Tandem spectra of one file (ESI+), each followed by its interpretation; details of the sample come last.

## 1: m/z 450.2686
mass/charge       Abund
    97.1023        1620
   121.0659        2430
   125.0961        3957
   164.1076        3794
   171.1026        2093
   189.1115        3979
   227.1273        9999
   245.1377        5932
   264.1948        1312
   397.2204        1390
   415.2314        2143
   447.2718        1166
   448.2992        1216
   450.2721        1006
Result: Ion formula C21H40NO9+; adduct and structure open. Likely class: Glycerolipids. Retention 4.9 min.
Peaks:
450.2721 C21H40NO9+ (precursor)
415.2314 C21H35O8+
397.2204 C21H33O7+
245.1377 C12H21O5+
227.1273 C12H19O4+
189.1115 C9H17O4+
171.1026 C9H15O3+
164.1076 C10H14NO+
125.0961 C8H13O+
121.0659 C8H9O+
97.1023 C7H13+

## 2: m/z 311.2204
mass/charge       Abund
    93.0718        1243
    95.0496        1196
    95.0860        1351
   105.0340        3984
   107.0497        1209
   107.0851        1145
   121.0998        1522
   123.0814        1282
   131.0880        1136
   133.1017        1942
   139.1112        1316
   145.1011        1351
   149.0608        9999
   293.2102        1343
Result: Ion formula C18H31O4+; adduct and structure open. Retention 4.9 min.
Peaks:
293.2102 C18H29O3+
149.0608 C9H9O2+
145.1011 C11H13+
139.1112 C9H15O+
133.1017 C10H13+
123.0814 C8H11O+
107.0851 C8H11+
107.0497 C7H7O+
105.0340 C7H5O+
95.0860 C7H11+
95.0496 C6H7O+

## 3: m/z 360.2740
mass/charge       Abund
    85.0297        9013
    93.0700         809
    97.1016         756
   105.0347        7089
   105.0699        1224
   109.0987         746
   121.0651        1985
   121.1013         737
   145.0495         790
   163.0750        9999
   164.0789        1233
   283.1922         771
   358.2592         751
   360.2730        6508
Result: Level 3: CAR 12:0;O | C19H37NO5 | [M+H]+. Retention 5.0 min.
Peaks:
360.2730 C19H38NO5+ (precursor)
283.1922 C16H27O4+
163.0750 C10H11O2+
145.0495 C6H9O4+
121.1013 C9H13+
121.0651 C8H9O+
105.0699 C8H9+
105.0347 C7H5O+
97.1016 C7H13+
93.0700 C7H9+
85.0297 C4H5O2+

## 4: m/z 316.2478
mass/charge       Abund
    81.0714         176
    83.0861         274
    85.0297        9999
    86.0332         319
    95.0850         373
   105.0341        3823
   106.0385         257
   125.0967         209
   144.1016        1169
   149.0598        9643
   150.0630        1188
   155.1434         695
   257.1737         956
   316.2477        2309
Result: CAR 10:0, C17H33NO4, [M+H]+; acylcarnitine by its class-specific fragments. Branching and the place of the chain on the backbone are not determined. Retention 5.0 min.
Peaks:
316.2477 C17H34NO4+ (precursor)
257.1737 C14H25O4+
155.1434 C10H19O+
149.0598 C9H9O2+
144.1016 C7H14NO2+
105.0341 C7H5O+
85.0297 C4H5O2+

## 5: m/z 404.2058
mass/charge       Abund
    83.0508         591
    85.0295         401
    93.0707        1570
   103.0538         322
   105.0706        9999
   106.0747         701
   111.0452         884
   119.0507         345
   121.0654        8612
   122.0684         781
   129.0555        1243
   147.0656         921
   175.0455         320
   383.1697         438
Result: C22H30NO6+; most likely C22H26O6 as [M+NH4]+. No structure assigned. Retention 5.3 min.
Peaks:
147.0656 C6H11O4+
129.0555 C6H9O3+
121.0654 C8H9O+
111.0452 C6H7O2+
105.0706 C8H9+
93.0707 C7H9+
85.0295 C4H5O2+
Chance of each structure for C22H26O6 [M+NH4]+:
Cc1ccc(C2OC3COC(c4ccc(C)cc4)OC3C(C(O)CO)O2)cc1 (0.47)
Cc1ccc(C2OCC(C(O)C(O)C3COC(c4ccc(C)cc4)O3)O2)cc1 (0.09)
Cc1ccccc1C1OC2COC(c3ccccc3C)OC2C(C(O)CO)O1 (0.04)
Cc1ccc(C2OCC(C3OC(c4ccc(C)cc4)OC3C(O)CO)O2)cc1 (0.03)
something else (0.37)

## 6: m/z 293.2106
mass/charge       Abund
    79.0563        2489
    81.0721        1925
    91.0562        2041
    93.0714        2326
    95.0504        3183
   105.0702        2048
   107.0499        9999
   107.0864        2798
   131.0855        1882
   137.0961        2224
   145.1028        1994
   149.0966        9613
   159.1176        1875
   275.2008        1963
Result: C18H29O3+; most likely C18H28O3 as [M+H]+. No structure assigned. Retention 5.5 min.
Peaks:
275.2008 C18H27O2+
159.1176 C12H15+
149.0966 C10H13O+
145.1028 C11H13+
137.0961 C9H13O+
131.0855 C10H11+
107.0864 C8H11+
107.0499 C7H7O+
105.0702 C8H9+
95.0504 C6H7O+

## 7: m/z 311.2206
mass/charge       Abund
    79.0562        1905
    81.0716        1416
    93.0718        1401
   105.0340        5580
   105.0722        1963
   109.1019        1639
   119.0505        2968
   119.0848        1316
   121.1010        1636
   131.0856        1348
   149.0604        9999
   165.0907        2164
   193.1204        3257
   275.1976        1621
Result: Ion formula C18H31O4+; adduct and structure open. Retention 5.5 min.
Peaks:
165.0907 C10H13O2+
149.0604 C9H9O2+
131.0856 C10H11+
121.1010 C9H13+
119.0848 C9H11+
119.0505 C8H7O+
109.1019 C8H13+
105.0340 C7H5O+

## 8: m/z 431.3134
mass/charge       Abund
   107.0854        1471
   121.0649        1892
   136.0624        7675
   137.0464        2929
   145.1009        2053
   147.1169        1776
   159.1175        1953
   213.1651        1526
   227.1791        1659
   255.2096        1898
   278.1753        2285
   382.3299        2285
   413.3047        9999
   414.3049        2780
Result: Ion formula C27H43O4+; adduct and structure open. Likely class: Steroids and steroid derivatives. Retention 5.5 min.
Peaks:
413.3047 C27H41O3+
255.2096 C19H27+
227.1791 C17H23+
213.1651 C16H21+
159.1175 C12H15+
147.1169 C11H15+
145.1009 C11H13+
121.0649 C8H9O+
107.0854 C8H11+

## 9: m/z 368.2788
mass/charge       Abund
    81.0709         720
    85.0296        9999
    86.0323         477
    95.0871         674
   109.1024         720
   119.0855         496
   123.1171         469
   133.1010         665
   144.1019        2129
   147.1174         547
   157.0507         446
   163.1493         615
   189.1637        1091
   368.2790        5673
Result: acylcarnitine; CAR 14:2; C21H37NO4; [M+H]+. Retention 5.7 min.
Peaks:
368.2790 C21H38NO4+ (precursor)
189.1637 C14H21+
163.1493 C12H19+
157.0507 C7H9O4+
147.1174 C11H15+
144.1019 C7H14NO2+
133.1010 C10H13+
123.1171 C9H15+
119.0855 C9H11+
109.1024 C8H13+
85.0296 C4H5O2+
81.0709 C6H9+

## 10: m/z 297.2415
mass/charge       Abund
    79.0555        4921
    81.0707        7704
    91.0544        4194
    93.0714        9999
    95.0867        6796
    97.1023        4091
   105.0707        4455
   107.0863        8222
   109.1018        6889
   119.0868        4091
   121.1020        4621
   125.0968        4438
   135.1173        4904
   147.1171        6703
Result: Ion formula C18H33O3+; adduct and structure open. Retention 5.9 min.
Peaks:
147.1171 C11H15+
135.1173 C10H15+
125.0968 C8H13O+
121.1020 C9H13+
119.0868 C9H11+
109.1018 C8H13+
107.0863 C8H11+
105.0707 C8H9+
97.1023 C7H13+
95.0867 C7H11+
93.0714 C7H9+
91.0544 C7H7+
81.0707 C6H9+
79.0555 C6H7+

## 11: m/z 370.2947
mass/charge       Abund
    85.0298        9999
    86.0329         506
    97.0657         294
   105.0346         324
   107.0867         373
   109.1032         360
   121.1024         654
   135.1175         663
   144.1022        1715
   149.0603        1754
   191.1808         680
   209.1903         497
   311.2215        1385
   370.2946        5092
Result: [M+H]+ of CAR 14:1, C21H39NO4 (rule-based lipid annotation). Retention 6.0 min.
Peaks:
370.2946 C21H40NO4+ (precursor)
311.2215 C18H31O4+
209.1903 C14H25O+
191.1808 C14H23+
149.0603 C9H9O2+
144.1022 C7H14NO2+
135.1175 C10H15+
121.1024 C9H13+
85.0298 C4H5O2+

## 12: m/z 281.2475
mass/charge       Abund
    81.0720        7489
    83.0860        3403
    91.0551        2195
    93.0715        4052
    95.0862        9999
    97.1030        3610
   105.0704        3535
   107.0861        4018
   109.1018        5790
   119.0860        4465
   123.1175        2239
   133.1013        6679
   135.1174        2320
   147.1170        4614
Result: Ion formula C18H33O2+; adduct and structure open. May be an in-source fragment. Retention 6.1 min.
Peaks:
147.1170 C11H15+
135.1174 C10H15+
133.1013 C10H13+
123.1175 C9H15+
119.0860 C9H11+
109.1018 C8H13+
107.0861 C8H11+
105.0704 C8H9+
95.0862 C7H11+
91.0551 C7H7+
83.0860 C6H11+

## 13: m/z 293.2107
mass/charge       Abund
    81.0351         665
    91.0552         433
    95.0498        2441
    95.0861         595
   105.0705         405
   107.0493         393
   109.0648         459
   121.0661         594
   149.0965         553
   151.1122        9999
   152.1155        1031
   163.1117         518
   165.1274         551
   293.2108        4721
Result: Ion formula C18H29O3+; adduct and structure open. Retention 6.3 min.
Peaks:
293.2108 C18H29O3+ (precursor)
165.1274 C11H17O+
163.1117 C11H15O+
151.1122 C10H15O+
149.0965 C10H13O+
121.0661 C8H9O+
109.0648 C7H9O+
105.0705 C8H9+
95.0861 C7H11+
95.0498 C6H7O+
91.0552 C7H7+

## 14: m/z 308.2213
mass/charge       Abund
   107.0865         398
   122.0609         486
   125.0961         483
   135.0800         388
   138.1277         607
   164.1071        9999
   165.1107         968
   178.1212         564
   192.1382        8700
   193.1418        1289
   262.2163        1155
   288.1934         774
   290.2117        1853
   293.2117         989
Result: Ion formula C18H30NO3+; adduct and structure open. Retention 6.3 min.
Peaks:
290.2117 C18H28NO2+
262.2163 C17H28NO+
192.1382 C12H18NO+
164.1071 C10H14NO+
138.1277 C9H16N+
125.0961 C8H13O+
122.0609 C7H8NO+

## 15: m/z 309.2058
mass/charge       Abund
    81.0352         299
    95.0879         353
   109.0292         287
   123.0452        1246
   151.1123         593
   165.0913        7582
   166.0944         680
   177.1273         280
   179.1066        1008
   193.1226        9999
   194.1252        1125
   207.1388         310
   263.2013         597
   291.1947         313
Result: Ion formula C18H29O4+; adduct and structure open. Retention 6.4 min.
Peaks:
263.2013 C17H27O2+
193.1226 C12H17O2+
179.1066 C11H15O2+
165.0913 C10H13O2+
151.1123 C10H15O+
123.0452 C7H7O2+

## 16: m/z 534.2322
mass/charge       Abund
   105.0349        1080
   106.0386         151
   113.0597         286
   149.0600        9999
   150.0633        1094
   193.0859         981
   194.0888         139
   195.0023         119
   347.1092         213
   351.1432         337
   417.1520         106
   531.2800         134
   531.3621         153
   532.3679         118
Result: C27H36NO10+; most likely C27H32O10 as [M+NH4]+. No structure assigned. Likely class: Benzene and substituted derivatives. Retention 6.5 min.
Peaks:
193.0859 C11H13O3+
149.0600 C9H9O2+
105.0349 C7H5O+
Chance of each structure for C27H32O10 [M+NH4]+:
O=C(CCCC(=O)OCCOCCOC(=O)c1ccccc1)OCCOCCOC(=O)c1ccccc1 (in silico) (0.20)
something else (0.80)

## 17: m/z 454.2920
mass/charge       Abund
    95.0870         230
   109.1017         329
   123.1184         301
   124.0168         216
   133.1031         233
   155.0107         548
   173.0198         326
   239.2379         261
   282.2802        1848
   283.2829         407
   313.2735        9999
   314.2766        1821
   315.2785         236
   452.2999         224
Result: Fragments are those of a lysophosphatidylethanolamine. Mass fits LPE 16:0, C21H44NO7P, as [M+H]+. Retention 6.5 min.
Peaks:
313.2735 C19H37O3+
282.2802 C18H36NO+
155.0107 C3H8O5P+

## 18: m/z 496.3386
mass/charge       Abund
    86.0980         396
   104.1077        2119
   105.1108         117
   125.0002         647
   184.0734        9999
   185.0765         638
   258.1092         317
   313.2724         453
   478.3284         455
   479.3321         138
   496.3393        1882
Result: LPC 16:0, C24H50NO7P, [M+H]+; lysophosphatidylcholine by its class-specific fragments. The spectrum gives chain length, not branching or attachment site. Retention 6.5 min.
Peaks:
496.3393 C24H51NO7P+ (precursor)
478.3284 C24H49NO6P+
313.2724 C19H37O3+
184.0734 C5H15NO4P+
125.0002 C2H6O4P+
104.1077 C5H14NO+

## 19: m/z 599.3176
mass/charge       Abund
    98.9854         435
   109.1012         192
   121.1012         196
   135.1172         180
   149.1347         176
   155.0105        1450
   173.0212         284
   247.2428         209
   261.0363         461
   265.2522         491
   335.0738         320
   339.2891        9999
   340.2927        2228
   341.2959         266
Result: C27H52O12P+; most likely C27H51O12P as [M+H]+. No structure assigned. Likely class: Glycerophospholipids. Retention 6.5 min.
Peaks:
339.2891 C21H39O3+
265.2522 C18H33O+
155.0105 C3H8O5P+
98.9854 H4O4P+

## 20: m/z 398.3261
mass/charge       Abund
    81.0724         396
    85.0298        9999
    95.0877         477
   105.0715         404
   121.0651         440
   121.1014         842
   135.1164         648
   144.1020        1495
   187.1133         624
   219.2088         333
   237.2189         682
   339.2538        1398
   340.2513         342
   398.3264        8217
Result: Fragments are those of a acylcarnitine. Mass fits CAR 16:1, C23H43NO4, as [M+H]+. Retention 6.7 min.
Peaks:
398.3264 C23H44NO4+ (precursor)
339.2538 C20H35O4+
187.1133 C13H15O+
144.1020 C7H14NO2+
135.1164 C10H15+
121.1014 C9H13+
121.0651 C8H9O+
85.0298 C4H5O2+

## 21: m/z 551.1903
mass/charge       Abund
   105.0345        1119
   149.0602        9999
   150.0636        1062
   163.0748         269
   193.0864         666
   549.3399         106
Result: Ion formula C30H31O10+; adduct and structure open. Likely class: Benzene and substituted derivatives. Retention 6.7 min.
Peaks:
193.0864 C11H13O3+
149.0602 C9H9O2+
105.0345 C7H5O+

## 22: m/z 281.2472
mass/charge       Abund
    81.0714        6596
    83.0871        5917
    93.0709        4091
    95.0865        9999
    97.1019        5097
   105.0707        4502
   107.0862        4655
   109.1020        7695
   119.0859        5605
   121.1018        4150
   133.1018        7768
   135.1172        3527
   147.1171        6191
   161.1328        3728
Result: Ion formula C18H33O2+; adduct and structure open. Retention 6.8 min.
Peaks:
147.1171 C11H15+
135.1172 C10H15+
133.1018 C10H13+
121.1018 C9H13+
119.0859 C9H11+
109.1020 C8H13+
107.0862 C8H11+
105.0707 C8H9+
97.1019 C7H13+
95.0865 C7H11+
93.0709 C7H9+

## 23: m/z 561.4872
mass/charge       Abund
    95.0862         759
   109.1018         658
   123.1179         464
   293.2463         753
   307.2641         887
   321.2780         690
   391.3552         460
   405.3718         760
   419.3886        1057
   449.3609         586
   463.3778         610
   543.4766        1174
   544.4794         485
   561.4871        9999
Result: Ion formula C36H65O4+; adduct and structure open. Retention 6.9 min.
Peaks:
561.4871 C36H65O4+ (precursor)
543.4766 C36H63O3+
463.3778 C29H51O4+
449.3609 C28H49O4+
419.3886 C28H51O2+
405.3718 C27H49O2+
321.2780 C21H37O2+
307.2641 C20H35O2+
293.2463 C19H33O2+
123.1179 C9H15+
109.1018 C8H13+
95.0862 C7H11+

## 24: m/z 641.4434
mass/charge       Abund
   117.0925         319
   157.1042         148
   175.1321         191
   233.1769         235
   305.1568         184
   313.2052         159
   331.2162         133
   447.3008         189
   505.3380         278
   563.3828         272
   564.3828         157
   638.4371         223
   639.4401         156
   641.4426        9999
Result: No confident match or formula. Retention 8.6 min.

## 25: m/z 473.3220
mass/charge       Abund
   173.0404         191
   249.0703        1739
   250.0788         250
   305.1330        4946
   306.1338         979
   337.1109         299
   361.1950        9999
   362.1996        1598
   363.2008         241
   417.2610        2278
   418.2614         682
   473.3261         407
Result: C29H46O3P+; most likely C29H45O3P as [M+H]+. No structure assigned. Retention 9.3 min.
Peaks:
361.1950 C21H30O3P+
305.1330 C17H22O3P+
Chance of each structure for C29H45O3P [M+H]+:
CC(C)(C)c1ccc(OP(C)(=O)Oc2ccc(C(C)(C)C)cc2C(C)(C)C)c(C(C)(C)C)c1 (0.25)
bis(2,4-ditert-butylphenyl) methyl phosphite, COP(Oc1ccc(C(C)(C)C)cc1C(C)(C)C)Oc1ccc(C(C)(C)C)cc1C(C)(C)C (0.14)
Cc1cc(C(C)(C)C)c(OP(O)Oc2ccc(C(C)(C)C)cc2C(C)(C)C)c(C(C)(C)C)c1 (0.11)
something else (0.50)

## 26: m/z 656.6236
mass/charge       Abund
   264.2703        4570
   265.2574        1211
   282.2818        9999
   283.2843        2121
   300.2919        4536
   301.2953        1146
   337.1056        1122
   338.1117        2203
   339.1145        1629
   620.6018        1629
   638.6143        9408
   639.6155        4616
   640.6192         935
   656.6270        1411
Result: C40H82NO5+; most likely C40H81NO5 as [M+H]+. No structure assigned. Retention 9.4 min.
Peaks:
656.6270 C40H82NO5+ (precursor)
638.6143 C40H80NO4+
620.6018 C40H78NO3+
300.2919 C18H38NO2+
282.2818 C18H36NO+
264.2703 C18H34N+

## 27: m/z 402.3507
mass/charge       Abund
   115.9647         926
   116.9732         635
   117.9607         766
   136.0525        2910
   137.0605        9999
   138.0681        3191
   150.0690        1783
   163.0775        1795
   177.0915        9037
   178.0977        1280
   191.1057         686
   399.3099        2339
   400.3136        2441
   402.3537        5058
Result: Unassigned. Retention 10.1 min.

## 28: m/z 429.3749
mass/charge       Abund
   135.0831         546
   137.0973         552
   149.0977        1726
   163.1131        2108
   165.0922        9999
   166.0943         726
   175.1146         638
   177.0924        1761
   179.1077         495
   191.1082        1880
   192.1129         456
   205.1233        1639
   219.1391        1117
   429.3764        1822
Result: Ion formula C29H49O2+; adduct and structure open. Retention 10.2 min.
Peaks:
429.3764 C29H49O2+ (precursor)
219.1391 C14H19O2+
205.1233 C13H17O2+
191.1082 C12H15O2+
179.1077 C11H15O2+
177.0924 C11H13O2+
165.0922 C10H13O2+
163.1131 C11H15O+
149.0977 C10H13O+
137.0973 C9H13O+
Chance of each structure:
Cc1c(C)c2c(c(C)c1O)C=CC(C)(CCCC(C)CCCC(C)CCCC(C)C)O2 as [M+H]+ (0.12)
Tocopherylquinone, CC1=C(C)C(=O)C(CCC(C)(O)CCCC(C)CCCC(C)CCCC(C)C)=C(C)C1=O as [M+H-H2O]+ (0.09)
Cc1c(C)c2c(c(C)c1O)CCC(C)(CCCC(C)CCCC(C)CCCC(C)(C)O)O2 as [M+H-H2O]+ (0.04)
13-hydroxy-alpha-tocopherol, Cc1c(C)c2c(c(C)c1O)CCC(C)(CCCC(C)CCCC(C)CCCC(C)CO)O2 as [M+H-H2O]+ (0.03)
something else (0.72)

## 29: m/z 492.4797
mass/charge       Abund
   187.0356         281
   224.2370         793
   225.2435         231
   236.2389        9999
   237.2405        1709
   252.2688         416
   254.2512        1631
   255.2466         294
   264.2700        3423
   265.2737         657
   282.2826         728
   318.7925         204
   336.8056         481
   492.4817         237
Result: Level 3: Cer 32:1;O2 | C32H63NO3 | [M+H-H2O]+. Retention 10.3 min.
Peaks:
492.4817 C32H62NO2+ (precursor)
264.2700 C18H34N+
252.2688 C17H34N+
236.2389 C16H30N+
224.2370 C15H30N+

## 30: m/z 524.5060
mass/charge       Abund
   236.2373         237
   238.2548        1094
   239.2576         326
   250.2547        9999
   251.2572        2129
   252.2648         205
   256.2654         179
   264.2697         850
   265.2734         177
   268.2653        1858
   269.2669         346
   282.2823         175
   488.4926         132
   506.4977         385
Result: C33H66NO3+; most likely C33H65NO3 as [M+H]+. No structure assigned. Retention 10.6 min.
Peaks:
268.2653 C17H34NO+
264.2697 C18H34N+
250.2547 C17H32N+
238.2548 C16H32N+

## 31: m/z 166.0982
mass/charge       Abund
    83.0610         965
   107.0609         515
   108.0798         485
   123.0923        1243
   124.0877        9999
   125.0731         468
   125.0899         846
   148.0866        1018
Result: C8H12N3O+; most likely C8H11N3O as [M+H]+. No structure assigned. Retention 12.1 min.
Peaks:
148.0866 C8H10N3+
124.0877 C6H10N3+
123.0923 C7H11N2+
107.0609 C6H7N2+
83.0610 C4H7N2+
Chance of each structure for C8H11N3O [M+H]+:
N-(4,6-dimethylpyrimidin-2-yl)acetamide, CC(=O)Nc1nc(C)cc(C)n1 (0.05)
N-(2,5-dimethylpyrimidin-4-yl)acetamide, CC(=O)Nc1nc(C)ncc1C (in silico) (0.05)
something else (0.90)

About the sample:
Organism or sample type: Homo sapiens
Mass spectrometer: maXis
Preparation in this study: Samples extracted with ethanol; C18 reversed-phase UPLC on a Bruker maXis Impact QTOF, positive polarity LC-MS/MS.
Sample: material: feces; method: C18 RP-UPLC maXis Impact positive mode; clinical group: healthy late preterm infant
